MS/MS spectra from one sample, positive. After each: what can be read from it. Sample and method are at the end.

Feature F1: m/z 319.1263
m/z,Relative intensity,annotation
162.0506,3,
186.0871,4,
198.0784,7,
200.1094,4,
201.1047,3,
209.1118,3,
210.0988,5,
212.0678,5,
212.0917,8,C10H14NO4+
213.0596,4,
213.1020,27,C13H13N2O+
225.0666,7,C13H9N2O2+
226.0723,33,C13H10N2O2+•
227.0817,7,C13H11N2O2+
227.1161,14,C14H15N2O+
228.0719,5,
228.1011,6,C14H14NO2+
229.0915,16,
240.0902,23,C14H12N2O2+•
241.0962,100,C14H13N2O2+
242.0971,18,
255.0851,6,
255.1116,26,C15H15N2O2+
256.0979,32,C15H14NO3+
257.0938,7,
268.0723,4,
283.1098,19,
284.1079,6,
ID: Likely formula C16H18N2O5 ([M+H]+, ion C16H19N2O5+). It comes off at 3.3 min.
Ranked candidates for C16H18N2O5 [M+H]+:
- C=CC1=C(C)C(O)(C=C2NC(=O)C(CCC(=O)O)=C2C)NC1=O: 0.10
- C=CC1=C(C)C(=O)NC1(O)C=C1NC(=O)C(CCC(=O)O)=C1C: 0.08
- C=CC1=C(C)C(=O)NC1=CC1(O)NC(=O)C(CCC(=O)O)=C1C: 0.05
- something else: 0.77

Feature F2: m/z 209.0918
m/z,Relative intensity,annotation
95.0750,4,
103.0540,27,C8H7+
106.0654,3,
120.0797,100,C8H10N+
121.0821,11,
130.0697,4,
131.0486,6,C9H7O+
141.0596,4,
153.0725,3,
ID: Likely formula C10H12N2O3 ([M+H]+, ion C10H13N2O3+). Class: Carboxylic acids and derivatives. It comes off at 2.5 min.
Ranked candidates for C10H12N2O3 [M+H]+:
- N-carbamoylphenylalanine, NC(=O)NC(Cc1ccccc1)C(=O)O: 0.46
- something else: 0.54

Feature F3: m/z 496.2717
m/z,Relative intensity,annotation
126.0234,23,
157.1024,8,
159.1159,7,C12H15+
183.1161,10,C14H15+
185.1307,8,
197.1274,7,
199.1481,18,C15H19+
208.0636,9,C7H14NO4S+
209.1338,16,
211.1474,12,C16H19+
223.1487,11,C17H19+
225.1626,12,C17H21+
227.1427,43,C16H19O+
228.1460,8,
235.1489,15,C18H19+
241.1603,7,C14H25OS+
253.1604,20,C15H25OS+
279.1752,7,
317.2245,33,C24H29+
318.2325,8,
335.2351,100,C24H31O+
336.2392,19,
352.1590,8,C18H26NO4S+
353.2458,34,C24H33O2+
354.2495,10,
460.2484,21,C26H38NO4S+
461.2473,8,
478.2570,19,
ID: Composition C26H42NO6S+; not identified further. Class: Steroids and steroid derivatives. It comes off at 3.8 min.

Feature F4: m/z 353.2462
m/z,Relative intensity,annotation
143.0850,67,C11H11+
145.1015,59,C11H13+
157.1017,46,C12H13+
169.1013,40,C13H13+
170.1087,22,C13H14+•
171.1165,29,C13H15+
183.1167,58,C14H15+
185.1325,48,C14H17+
196.1246,26,C15H16+•
197.1330,25,C15H17+
199.1484,36,C15H19+
209.1328,65,C16H17+
210.1388,22,
223.1487,18,C17H19+
225.1635,55,C17H21+
227.1441,49,
235.1476,100,C18H19+
236.1519,20,
245.1535,58,C16H21O2+
249.1640,17,C19H21+
253.1584,60,C18H21O+
271.1686,57,C18H23O2+
285.1841,31,C19H25O2+
297.1859,63,C20H25O2+
311.2024,20,
317.2254,38,C24H29+
335.2345,30,C24H31O+
353.2465,40,C24H33O2+ precursor
ID: Composition C24H33O2+; not identified further. Class: Steroids and steroid derivatives. It comes off at 4.7 min.

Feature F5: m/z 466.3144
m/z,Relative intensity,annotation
104.1074,17,C5H14NO+
145.1025,8,
147.1181,9,
157.1017,7,C12H13+
158.0818,16,C7H12NO3+
159.1169,10,C12H15+
161.1334,6,
171.1181,9,
184.0743,100,C12H10NO+
185.0776,6,
185.1336,6,
199.1479,21,C15H19+
201.1649,8,
209.1327,27,C16H17+
211.1470,12,C16H19+
213.1645,26,C16H21+
215.1838,7,
225.1646,7,C17H21+
227.1423,27,C16H19O+
227.1800,16,C17H23+
241.1929,8,
295.2398,7,
319.2411,35,C24H31+
320.2480,8,
337.2513,50,C24H33O+
338.2560,11,
412.2846,51,C26H38NO3+
413.2879,14,
ID: Formula C26H43NO6 ([M+H]+), rings plus double bonds: 6. No structure assigned. It comes off at 5.4 min.

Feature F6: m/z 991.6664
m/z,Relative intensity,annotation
104.1076,32,C5H14NO+
146.9845,4,
184.0730,72,C5H15NO4P+
258.1102,4,
313.2719,4,
454.2937,4,
459.2459,12,
460.2509,4,
471.2511,4,
476.2433,4,
476.2740,4,
478.3271,6,C24H49NO6P+
483.2455,19,
484.2397,6,
494.3253,4,
496.3367,100,C24H51NO7P+
497.3465,25,
498.3453,5,
518.3175,34,
519.3259,10,
520.3397,6,
530.2827,7,
530.3223,15,
542.3229,63,
543.3231,15,
544.3364,15,
545.3393,4,
991.6754,6,C48H101N2O14P2+ precursor
ID: Composition C48H101N2O14P2+; not identified further. Class: Glycerophospholipids. It comes off at 5.9 min.

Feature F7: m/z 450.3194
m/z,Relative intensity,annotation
109.1021,31,
121.1016,27,C9H13+
133.1006,23,C10H13+
135.1154,33,
147.1162,38,C11H15+
149.1309,37,
159.1147,32,
161.1321,34,C12H17+
173.1358,31,
175.1492,37,
177.1287,23,
184.0742,43,
187.1478,24,C14H19+
189.1658,37,
201.1628,46,C15H21+
203.1806,25,
211.1478,37,C16H19+
213.1585,25,
215.1791,61,C16H23+
216.1829,25,
227.1788,30,C17H23+
229.1550,29,
243.1776,23,
243.2132,25,
321.2553,67,C24H33+
339.2676,93,C24H35O+
414.2971,100,C26H40NO3+
415.3085,75,
ID: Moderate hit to glycodeoxycholic acid, CC(CCC(=O)NCC(=O)O)C1CCC2C3CCC4CC(O)CCC4(C)C3CC(O)C12C; C26H43NO5 as [M+H]+. The formula is firmer than the structure. Compound class: Steroids and steroid derivatives. It comes off at 5.6 min.

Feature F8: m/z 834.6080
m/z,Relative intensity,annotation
245.1528,1,
319.2406,1,
337.2502,4,C24H33O+
355.2615,99,C24H35O2+
356.2649,26,
357.2677,3,
373.2715,100,C24H37O3+
374.2749,25,
375.2774,3,
391.2824,8,C24H39O4+
392.2861,2,
412.2829,1,
426.3192,30,C24H44NO5+
427.3232,8,
428.3234,1,
431.2749,12,C33H35+
799.5708,1,
817.5815,2,
818.5870,1,
ID: Composition C48H84NO10+; not identified further. Class: Steroids and steroid derivatives. It comes off at 5.0 min.

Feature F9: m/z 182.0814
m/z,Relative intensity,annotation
95.0492,31,C6H7O+ (*c1ccc(O)cc1)
96.0542,4,
103.0468,3,
107.0496,23,C7H7O+ hydroxybenzyl
108.0423,3,
108.0837,2,
109.0662,7,
117.0581,4,
118.0640,9,C8H8N+
119.0488,100,C8H7O+
119.0784,4,
119.0984,2,
120.0535,7,
121.0510,2,
123.0431,61,C7H7O2+
123.0732,2,
124.0487,3,
134.0611,3,
135.0479,2,
135.0694,3,
136.0756,100,C8H10NO+ tyrosine immonium
137.0625,3,
137.0799,7,
138.0646,2,
138.0845,2,
147.0441,13,C9H7O2+
165.0414,2,
165.0655,2,
ID: C9H11NO3, seen as [M+H]+; assigned to Tyrosine, NC(Cc1ccc(O)cc1)C(=O)O. Class: Carboxylic acids and derivatives. It comes off at 0.4 min.
Ranked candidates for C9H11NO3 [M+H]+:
- Tyrosine, NC(Cc1ccc(O)cc1)C(=O)O: 0.95
- something else: 0.05

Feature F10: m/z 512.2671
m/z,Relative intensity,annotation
126.0225,42,C2H8NO3S+
145.1004,12,C11H13+
183.1169,15,C14H15+
197.1334,12,
199.1477,23,C15H19+
208.0638,48,C7H14NO4S+
209.1316,25,C16H17+
211.1477,18,C16H19+
213.1632,16,
223.1476,12,C17H19+
225.1650,16,
227.1440,54,C16H19O+
235.1473,13,C18H19+
253.1576,26,C18H21O+
317.2239,28,C24H29+
319.2394,12,
333.2194,33,C24H29O+
335.2352,100,C24H31O+
336.2381,21,
337.2505,35,
351.2283,30,
353.2458,34,C24H33O2+
369.2386,12,
458.2362,13,C26H36NO4S+
460.2509,43,
462.2669,34,
476.2435,12,C26H38NO5S+
478.2605,31,
ID: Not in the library, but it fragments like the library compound (CC(CCC(=O)NCCS(=O)(=O)O)C1CCC2C3C(O)CC4CC(=O)CCC4(C)C3CC(O)C12C) offset by -2.0157 = -H2. That gives C26H41NO7S ([M+H]+). The scaffold is a hypothesis. It comes off at 3.7 min.

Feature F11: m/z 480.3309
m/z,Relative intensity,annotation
107.0860,14,C8H11+
126.0220,16,
145.0976,20,
147.1203,25,
157.1042,14,
158.0817,19,
159.1139,22,
185.1318,15,C14H17+
197.1350,17,
199.1472,31,C15H19+
201.1639,14,C15H21+
209.1305,38,
211.1475,21,C16H19+
213.1641,48,C16H21+
215.1801,19,
225.1597,16,
227.1460,36,
227.1796,26,C17H23+
229.1595,19,C16H21O+
239.1767,19,
241.1609,15,
241.1962,16,
319.2403,55,C24H31+
337.2526,100,C24H33O+
399.3250,20,
412.2823,96,
426.2956,23,C24H42O6+•
430.2974,16,
ID: Level 3: C27H45NO6 | [M+H]+ | Ala-CA or isomer | CC(NC(=O)CCC(C)C1CCC2C3C(O)CC4CC(O)CCC4(C)C3CC(O)C12C)C(=O)O. It comes off at 4.9 min.

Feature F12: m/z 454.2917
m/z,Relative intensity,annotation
95.0886,2,
97.0631,1,
98.9858,3,
104.1122,1,
109.1033,3,
135.1181,1,
138.1344,1,
147.1213,2,
151.0726,1,
155.0116,5,
158.0813,2,
163.1485,2,
173.0187,2,
173.1363,2,
198.0536,1,
203.1730,1,
216.0654,3,
219.2100,1,
239.2372,4,
251.1758,1,
257.2499,3,
282.2783,14,C18H36NO+
283.2804,4,
313.2730,100,C19H37O3+
314.2708,18,
315.2810,3,
340.2675,3,
415.3081,3,
ID: [M+H]+ of LPE 16:0, C21H44NO7P (rule-based lipid annotation). It comes off at 5.9 min.

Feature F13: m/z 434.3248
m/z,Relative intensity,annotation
107.0849,18,C8H11+
109.1014,18,C8H13+
133.1010,21,C10H13+
135.1165,31,C10H15+
145.0991,17,
147.1155,30,C11H15+
149.1322,27,C11H17+
159.1173,25,C12H15+
161.1328,38,C12H17+
173.1328,20,C13H17+
175.1492,24,
177.1267,29,
187.1474,46,C14H19+
189.1631,23,C14H21+
191.1423,17,
201.1642,24,C15H21+
203.1786,20,C15H23+
213.1621,42,C16H21+
215.1808,43,
227.1793,34,C17H23+
229.1941,32,
231.1739,17,
241.1945,29,C18H25+
323.2722,99,C24H35+
324.2748,29,
341.2818,100,C24H37O+
342.2831,20,
416.3139,45,C26H42NO3+
ID: [M+H]+ of C26H43NO4. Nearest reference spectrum Glycolithocholic acid, CC(CCC(=O)NCC(=O)O)C1CCC2C3CCC4CC(O)CCC4(C)C3CCC12C; the fit is partial, so an isomer is as likely. Class: Steroids and steroid derivatives. It comes off at 5.8 min.

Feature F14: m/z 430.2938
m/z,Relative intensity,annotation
135.1165,28,C10H15+
145.1014,30,C11H13+
147.1189,35,
158.0789,43,
159.1167,44,C12H15+
161.1318,43,C12H17+
171.1189,33,
173.1325,28,C13H17+
185.1320,34,C14H17+
187.1482,34,C14H19+
199.1489,66,C15H19+
201.1653,48,
209.1326,63,C16H17+
211.1484,35,C16H19+
213.1642,55,C16H21+
215.1783,45,C16H23+
225.1653,45,
227.1434,52,C16H19O+
227.1807,39,
229.1581,31,C16H21O+
241.1952,32,C18H25+
243.1771,30,
319.2390,59,
321.2528,36,
337.2504,100,C24H33O+
339.2664,61,C24H35O+
412.2821,58,C26H38NO3+
414.3000,57,
ID: Composition C26H40NO4+; not identified further. Class: Steroids and steroid derivatives. It comes off at 4.8 min.

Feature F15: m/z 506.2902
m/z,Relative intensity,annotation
95.0792,2,
105.0717,2,
107.0878,2,
109.1049,2,
148.0042,100,C2H7NNaO3S+
149.0024,2,
149.9982,6,C5H5NNaOS+
157.1039,3,
161.1378,2,
184.0732,6,C10H11NNaO+
201.1668,2,
213.1610,2,
241.1969,2,
253.1932,5,
281.2230,2,
282.2305,2,
321.2535,2,
379.3121,3,
441.3344,9,
442.3394,5,
454.2888,2,
454.3339,6,
488.2788,51,C26H43NNaO4S+
489.2812,15,
490.2761,5,
503.3340,6,
504.3323,6,
506.2894,3,C26H45NNaO5S+ precursor
ID: Likely formula C26H45NO5S ([M+Na]+, ion C26H45NNaO5S+). Class: Steroids and steroid derivatives. It comes off at 5.3 min.
Ranked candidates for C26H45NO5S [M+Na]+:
- CC(CCC(=O)NCCS(=O)(=O)O)C1CCC2C3C(O)CC4CCCCC4(C)C3CCC12C: 0.08
- CC(CCC(=O)NCCS(=O)(=O)O)C1CCC2C3CCC4CC(O)CCC4(C)C3CC(C)C12: 0.04
- something else: 0.88

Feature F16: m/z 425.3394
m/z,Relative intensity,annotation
95.0861,14,C7H11+
107.0851,10,C8H11+
109.1009,15,C8H13+
119.0860,11,C9H11+
121.0996,17,
133.1005,13,C10H13+
135.1180,16,
147.1160,17,C11H15+
149.1320,14,C11H17+
161.1327,8,C12H17+
163.1478,16,C12H19+
167.1063,6,C10H15O2+
175.1487,15,C13H19+
177.1647,23,
189.1632,100,C14H21+
190.1648,13,
191.1808,22,
201.1610,26,
203.1791,44,C15H23+
204.1891,8,
207.1763,6,
215.1798,7,C16H23+
229.1913,12,
231.2059,7,
235.1723,6,
247.1637,5,
365.1880,6,
379.3369,5,C28H43+
ID: Composition C29H45O2+; not identified further. Class: Prenol lipids. It comes off at 6.9 min.

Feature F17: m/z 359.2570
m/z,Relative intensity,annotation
105.0733,10,
107.0876,14,
133.1017,15,C10H13+
145.1020,11,
147.1149,12,
157.1009,17,C12H13+
159.1186,27,
161.1289,11,
171.1171,33,C13H15+
172.1220,10,
173.1354,14,
185.1331,24,C14H17+
187.1499,21,
197.1313,16,C15H17+
199.1467,37,C15H19+
213.1310,22,
213.1638,28,C16H21+
223.1492,11,
227.1825,18,
231.1390,28,C15H19O2+
239.1804,20,C18H23+
247.1637,11,
254.2026,22,C19H26+•
259.1667,15,
279.2069,10,
281.2274,36,C21H29+
341.2482,100,C23H33O2+
342.2469,26,
ID: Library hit: CC(CC(=O)O)C1CCC2C3C(O)CC4CC(O)CCC4(C)C3CC(O)C12C; C23H38O5; [M+H-2H2O]+. It comes off at 4.6 min.

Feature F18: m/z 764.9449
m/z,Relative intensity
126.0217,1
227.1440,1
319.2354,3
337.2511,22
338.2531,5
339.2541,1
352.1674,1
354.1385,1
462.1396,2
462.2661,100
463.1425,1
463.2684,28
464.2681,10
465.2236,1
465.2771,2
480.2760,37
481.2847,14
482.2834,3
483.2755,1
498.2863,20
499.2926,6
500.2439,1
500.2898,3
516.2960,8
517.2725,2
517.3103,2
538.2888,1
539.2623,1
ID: Not annotated. It comes off at 4.1 min.

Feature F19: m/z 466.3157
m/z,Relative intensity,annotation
105.0699,15,C8H9+
107.0849,17,C8H11+
145.1003,18,C11H13+
147.1155,21,C11H15+
158.0847,29,
159.1152,15,
161.1335,15,
184.0727,21,
185.1362,19,
199.1494,33,
201.1653,15,
209.1314,43,C16H17+
211.1512,18,
213.1622,39,C16H21+
225.1657,24,
227.1461,44,
227.1837,25,
229.1609,17,
239.1806,15,
292.2975,14,
295.2473,17,
319.2412,47,C24H31+
320.2473,20,
337.2531,100,C24H33O+
338.2530,29,C16H36NO6+
341.3037,16,
412.2858,92,C26H38NO3+
413.2896,33,
ID: Tentative: glycocholic acid (C26H43NO6, [M+H]+), CC(CCC(=O)NCC(=O)O)C1CCC2C3C(O)CC4CC(O)CCC4(C)C3CC(O)C12C, or a close isomer. Belongs to Steroids and steroid derivatives. It comes off at 6.2 min.

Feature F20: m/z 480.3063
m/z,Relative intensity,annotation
95.0837,2,
98.9862,3,
104.1077,73,C5H14NO+
105.0856,1,
105.1075,2,
121.1044,2,
124.0183,2,
124.9987,16,C2H6O4P+
135.1158,3,
149.1306,2,
155.0117,5,
173.0213,3,
181.0267,3,
184.0727,100,C5H15NO4P+
185.0727,4,
216.0608,2,
240.0963,2,
247.2365,2,
255.2141,1,
265.2554,2,
308.2926,13,C20H38NO+
309.2958,3,
339.2877,60,C21H39O3+
340.2018,2,
340.2881,19,
411.3330,1,
412.2812,1,
464.3052,1,
ID: Composition C23H47NO7P+; not identified further. Class: Glycerophospholipids. It comes off at 6.0 min.

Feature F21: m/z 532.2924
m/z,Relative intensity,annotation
126.0222,29,C2H8NO3S+
145.0986,6,
157.1023,11,
159.1165,10,C12H15+
183.1174,11,C14H15+
185.1334,7,
197.1317,9,C15H17+
199.1481,16,C15H19+
208.0650,21,
209.1331,24,C16H17+
211.1495,14,
223.1467,7,C17H19+
225.1655,20,C14H25S+
227.1428,37,C16H19O+
228.1444,8,
235.1472,16,C18H19+
253.1571,21,C18H21O+
255.1693,6,
293.1932,5,C18H29OS+
317.2256,39,C24H29+
318.2277,9,
335.2359,100,C24H31O+
336.2398,26,
353.2476,13,C24H33O2+
460.2510,58,C26H38NO4S+
461.2549,19,
478.2602,13,C26H40NO5S+
479.2637,5,
ID: Likely formula C26H45NO8S ([M+H]+, ion C26H46NO8S+). Class: Steroids and steroid derivatives. It comes off at 3.5 min.
Ranked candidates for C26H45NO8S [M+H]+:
- CC(CCC(=O)NCCS(=O)(=O)O)C1CCC2(O)C3C(O)CC4CC(O)CC(O)C4(C)C3CCC12C: 0.04
- CC(CCC(=O)NCCS(=O)(=O)O)C1CCC2C3C(O)C(O)C4CC(O)CCC4(C)C3CC(O)C12C (in silico): 0.03
- CC(CCC(=O)NCCS(=O)(=O)O)C1CCC2C3C(O)CC4CC(O)CC(O)C4(C)C3CC(O)C12C (in silico): 0.03
- something else: 0.90

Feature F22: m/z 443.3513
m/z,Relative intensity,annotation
95.0870,11,
105.0695,10,C8H9+
119.0837,9,
121.0992,19,
133.0999,23,C10H13+
143.0868,9,
145.1032,13,
147.1161,15,C11H15+
149.1330,13,C11H17+
157.1017,10,C12H13+
159.1157,10,C12H15+
175.1447,11,
177.1635,100,C13H21+
178.1673,13,
183.1147,11,
187.1528,10,
189.1623,33,C14H21+
199.1459,10,
201.1631,15,C15H21+
203.1815,11,
204.1819,9,
213.1661,20,
227.1452,9,
227.1791,11,C17H23+
249.1715,8,
369.2785,33,C25H37O2+
370.2798,47,
409.3088,12,C28H41O2+
ID: Composition C29H47O3+; not identified further. It comes off at 5.6 min.

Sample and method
Source given for the study: animalia
Instrument: maXis
Preparation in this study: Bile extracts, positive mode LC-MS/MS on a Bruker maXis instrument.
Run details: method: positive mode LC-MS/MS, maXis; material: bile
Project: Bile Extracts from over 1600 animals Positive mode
